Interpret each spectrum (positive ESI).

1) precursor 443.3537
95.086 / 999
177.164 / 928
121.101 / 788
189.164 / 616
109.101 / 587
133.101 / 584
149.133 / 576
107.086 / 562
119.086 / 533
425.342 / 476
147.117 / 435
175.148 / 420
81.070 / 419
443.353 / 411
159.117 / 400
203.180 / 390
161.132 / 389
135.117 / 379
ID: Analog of 22-Hydoxy-2-hopen-1-one (CC(C)(O)C1CCC2(C)C1CCC1(C)C2CCC2C3(C)C(=O)C=CC(C)(C)C3CCC21C); mass difference +1.9793, +O -CH2. That gives C29H46O3 ([M+H]+). The link is tentative. RT 5.0 min.
Peaks: 81.070 = C6H9+; 95.086 = C7H11+; 107.086 = C8H11+; 109.101 = C8H13+; 119.086 = C9H11+; 121.101 = C9H13+; 133.101 = C10H13+; 135.117 = C10H15+; 147.117 = C11H15+; 149.133 = C11H17+; 159.117 = C12H15+; 161.132 = C12H17+; 175.148 = C13H19+; 177.164 = C13H21+; 189.164 = C14H21+; 203.180 = C15H23+; 425.342 = C29H45O2+; 443.353 = C29H47O3+ (precursor)

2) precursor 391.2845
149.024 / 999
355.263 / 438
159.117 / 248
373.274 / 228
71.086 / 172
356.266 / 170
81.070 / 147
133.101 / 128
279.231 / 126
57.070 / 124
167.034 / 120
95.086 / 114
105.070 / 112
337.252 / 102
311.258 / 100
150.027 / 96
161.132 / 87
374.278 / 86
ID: Composition C24H39O4+; not identified further. RT 4.7 min.
Peaks: 57.070 = C4H9+; 71.086 = C5H11+; 81.070 = C6H9+; 95.086 = C7H11+; 105.070 = C8H9+; 133.101 = C10H13+; 149.024 = C8H5O3+; 159.117 = C12H15+; 161.132 = C12H17+; 167.034 = C8H7O4+; 279.231 = C18H31O2+; 311.258 = C19H35O3+; 337.252 = C24H33O+; 355.263 = C24H35O2+; 373.274 = C24H37O3+

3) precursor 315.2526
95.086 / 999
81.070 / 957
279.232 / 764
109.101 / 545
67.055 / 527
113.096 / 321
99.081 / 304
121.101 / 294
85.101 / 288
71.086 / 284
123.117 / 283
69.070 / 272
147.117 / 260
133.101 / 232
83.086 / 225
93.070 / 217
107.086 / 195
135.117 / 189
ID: C18H35O4+; most likely C18H34O4 as [M+H]+. No structure assigned. RT 4.9 min.
Structure candidates for C18H34O4 [M+H]+, most likely first: 18-hydroxy-(9,10)-epoxy-octadecanoate, O=C(O)CCCCCCCC1OC1CCCCCCCCO (0.10); none of these (0.90)
Peaks: 67.055 = C5H7+; 69.070 = C5H9+; 71.086 = C5H11+; 81.070 = C6H9+; 83.086 = C6H11+; 85.101 = C6H13+; 93.070 = C7H9+; 95.086 = C7H11+; 99.081 = C6H11O+; 107.086 = C8H11+; 109.101 = C8H13+; 113.096 = C7H13O+; 121.101 = C9H13+; 123.117 = C9H15+; 133.101 = C10H13+; 135.117 = C10H15+; 147.117 = C11H15+; 279.232 = C18H31O2+

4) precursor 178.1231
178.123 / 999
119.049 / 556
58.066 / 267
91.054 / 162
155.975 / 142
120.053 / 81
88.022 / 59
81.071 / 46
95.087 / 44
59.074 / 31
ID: Composition C11H16NO+; not identified further. RT 4.9 min.
Structure candidates for C11H16NO [M]+, most likely first: (3-formylphenyl)methyl-trimethylazanium, C[N+](C)(C)Cc1cccc(C=O)c1 (0.27); (2-formylphenyl)methyl-trimethylazanium, C[N+](C)(C)Cc1ccccc1C=O (0.27); trimethyl(phenacyl)azanium, C[N+](C)(C)CC(=O)c1ccccc1 (0.16); (4-formylphenyl)methyl-trimethylazanium, C[N+](C)(C)Cc1ccc(C=O)cc1 (0.04); none of these (0.26)
Peaks: 58.066 = C3H8N+; 81.071 = C6H9+; 91.054 = C7H7+; 95.087 = C7H11+; 119.049 = C8H7O+; 178.123 = C11H16NO+ (precursor)

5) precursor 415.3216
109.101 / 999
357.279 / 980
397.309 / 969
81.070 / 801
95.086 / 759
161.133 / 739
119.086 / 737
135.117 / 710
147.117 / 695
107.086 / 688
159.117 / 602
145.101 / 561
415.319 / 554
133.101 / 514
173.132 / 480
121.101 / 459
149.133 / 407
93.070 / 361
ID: Composition C27H43O3+; not identified further. RT 4.8 min.
Peaks: 81.070 = C6H9+; 93.070 = C7H9+; 95.086 = C7H11+; 107.086 = C8H11+; 109.101 = C8H13+; 119.086 = C9H11+; 121.101 = C9H13+; 133.101 = C10H13+; 135.117 = C10H15+; 145.101 = C11H13+; 147.117 = C11H15+; 149.133 = C11H17+; 159.117 = C12H15+; 161.133 = C12H17+; 173.132 = C13H17+; 357.279 = C24H37O2+; 397.309 = C27H41O2+; 415.319 = C27H43O3+ (precursor)

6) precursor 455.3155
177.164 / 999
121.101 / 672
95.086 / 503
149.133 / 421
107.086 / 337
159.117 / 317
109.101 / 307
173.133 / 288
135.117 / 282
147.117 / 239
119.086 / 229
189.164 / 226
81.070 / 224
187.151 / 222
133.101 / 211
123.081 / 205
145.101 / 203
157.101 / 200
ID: Level 3: related to the [M+H-H2O]+ ion of enoxolone, CC1(C(=O)O)CCC2(C)CCC3(C)C(=CC(=O)C4C5(C)CCC(O)C(C)(C)C5CCC43C)C2C1, with +O -CH2 (+1.9793 Da). Ion formula C29H43O4+. The formula is firmer than the structure. RT 4.7 min.
Peaks: 81.070 = C6H9+; 95.086 = C7H11+; 107.086 = C8H11+; 109.101 = C8H13+; 119.086 = C9H11+; 121.101 = C9H13+; 123.081 = C8H11O+; 133.101 = C10H13+; 135.117 = C10H15+; 145.101 = C11H13+; 147.117 = C11H15+; 149.133 = C11H17+; 157.101 = C12H13+; 159.117 = C12H15+; 173.133 = C13H17+; 189.164 = C14H21+

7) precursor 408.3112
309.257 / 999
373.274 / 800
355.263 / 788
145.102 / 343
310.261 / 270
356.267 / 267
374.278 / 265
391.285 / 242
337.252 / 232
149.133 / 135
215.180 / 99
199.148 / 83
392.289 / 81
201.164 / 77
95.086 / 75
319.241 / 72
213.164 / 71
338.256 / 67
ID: Level 3: C24H38O4 | [M+NH4]+ | 12-Ketolithocholic acid or isomer | CC(CCC(=O)O)C1CCC2C3CCC4CC(O)CCC4(C)C3CC(=O)C12C. Class: Lipids and lipid-like molecules > Steroids and steroid derivatives. RT 4.8 min.
Peaks: 95.086 = C7H11+; 145.102 = C11H13+; 149.133 = C11H17+; 199.148 = C15H19+; 201.164 = C15H21+; 213.164 = C16H21+; 215.180 = C16H23+; 309.257 = C23H33+; 337.252 = C24H33O+; 355.263 = C24H35O2+; 373.274 = C24H37O3+; 391.285 = C24H39O4+

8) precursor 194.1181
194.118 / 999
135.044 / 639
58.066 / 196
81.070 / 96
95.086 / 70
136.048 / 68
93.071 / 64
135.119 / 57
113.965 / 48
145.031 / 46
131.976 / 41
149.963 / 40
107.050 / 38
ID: Composition C11H16NO2+; not identified further. RT 4.8 min.
Structure candidates for C11H16NO2 [M]+, most likely first: (4-carboxyphenyl)methyl-trimethylazanium, C[N+](C)(C)Cc1ccc(C(=O)O)cc1 (0.30); none of these (0.70)
Peaks: 58.066 = C3H8N+; 81.070 = C6H9+; 93.071 = C7H9+; 95.086 = C7H11+; 107.050 = C7H7O+; 135.044 = C8H7O2+; 194.118 = C11H16NO2+ (precursor)

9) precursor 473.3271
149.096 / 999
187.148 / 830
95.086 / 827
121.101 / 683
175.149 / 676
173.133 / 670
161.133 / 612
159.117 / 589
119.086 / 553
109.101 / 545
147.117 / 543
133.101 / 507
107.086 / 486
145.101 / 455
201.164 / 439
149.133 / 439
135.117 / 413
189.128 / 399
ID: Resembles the [M+H]+ spectrum of ilexgeninA (CC1CCC2(C(=O)O)CCC3(C)C(=CCC4C5(C)CCC(O)C(C)(C(=O)O)C5CCC43C)C2C1(C)O, m/z 503.3367); the precursor differs by -CH2O. That gives C29H44O5 ([M+H]+). Treat the relationship as a lead only. RT 4.8 min.
Peaks: 95.086 = C7H11+; 107.086 = C8H11+; 109.101 = C8H13+; 119.086 = C9H11+; 121.101 = C9H13+; 133.101 = C10H13+; 135.117 = C10H15+; 145.101 = C11H13+; 147.117 = C11H15+; 149.133 = C11H17+; 159.117 = C12H15+; 161.133 = C12H17+; 173.133 = C13H17+; 175.149 = C13H19+; 187.148 = C14H19+; 189.128 = C13H17O+; 201.164 = C15H21+

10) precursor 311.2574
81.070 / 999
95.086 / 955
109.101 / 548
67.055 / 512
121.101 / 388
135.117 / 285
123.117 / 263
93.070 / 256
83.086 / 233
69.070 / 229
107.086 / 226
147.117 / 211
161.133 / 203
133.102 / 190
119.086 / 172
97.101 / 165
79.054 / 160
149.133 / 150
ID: Composition C19H35O3+; not identified further. Likely class: Fatty Acyls. RT 4.9 min.
Peaks: 67.055 = C5H7+; 69.070 = C5H9+; 79.054 = C6H7+; 81.070 = C6H9+; 83.086 = C6H11+; 93.070 = C7H9+; 95.086 = C7H11+; 97.101 = C7H13+; 107.086 = C8H11+; 109.101 = C8H13+; 119.086 = C9H11+; 121.101 = C9H13+; 123.117 = C9H15+; 133.102 = C10H13+; 135.117 = C10H15+; 147.117 = C11H15+; 149.133 = C11H17+; 161.133 = C12H17+

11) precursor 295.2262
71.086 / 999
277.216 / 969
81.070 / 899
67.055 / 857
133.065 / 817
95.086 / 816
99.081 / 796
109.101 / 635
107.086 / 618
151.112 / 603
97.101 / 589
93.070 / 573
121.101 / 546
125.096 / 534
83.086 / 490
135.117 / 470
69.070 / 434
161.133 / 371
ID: Composition C18H31O3+; not identified further. RT 4.8 min.
Peaks: 67.055 = C5H7+; 69.070 = C5H9+; 71.086 = C5H11+; 81.070 = C6H9+; 83.086 = C6H11+; 93.070 = C7H9+; 95.086 = C7H11+; 97.101 = C7H13+; 99.081 = C6H11O+; 107.086 = C8H11+; 109.101 = C8H13+; 121.101 = C9H13+; 125.096 = C8H13O+; 133.065 = C9H9O+; 135.117 = C10H15+; 151.112 = C10H15O+; 161.133 = C12H17+; 277.216 = C18H29O2+

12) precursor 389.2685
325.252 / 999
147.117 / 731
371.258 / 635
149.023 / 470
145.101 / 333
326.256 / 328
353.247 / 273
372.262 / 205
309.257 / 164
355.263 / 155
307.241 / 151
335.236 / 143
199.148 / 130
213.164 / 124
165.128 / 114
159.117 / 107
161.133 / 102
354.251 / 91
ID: Composition C24H37O4+; not identified further. Likely class: Steroids and steroid derivatives. RT 4.9 min.
Peaks: 145.101 = C11H13+; 147.117 = C11H15+; 149.023 = C8H5O3+; 159.117 = C12H15+; 161.133 = C12H17+; 165.128 = C11H17O+; 199.148 = C15H19+; 213.164 = C16H21+; 307.241 = C23H31+; 309.257 = C23H33+; 325.252 = C23H33O+; 335.236 = C24H31O+; 353.247 = C24H33O2+; 371.258 = C24H35O3+

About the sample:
Source: Mus musculus
Mass spectrometer: Q-Exactive
Preparation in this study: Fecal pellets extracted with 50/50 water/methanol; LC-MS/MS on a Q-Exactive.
Setting: On counter
Extract: 50/50 water/methanol
Cage: 3
Genotype: LDLR knockout
Latitude and longitude as deposited: 32.84 N, 117.26 W
Time: collection 1
Material: feces
Medium: high-fat diet
Dose: 8 weeks
Treatment: room air control
Project: Mouse Fecal Metabolites
Accession: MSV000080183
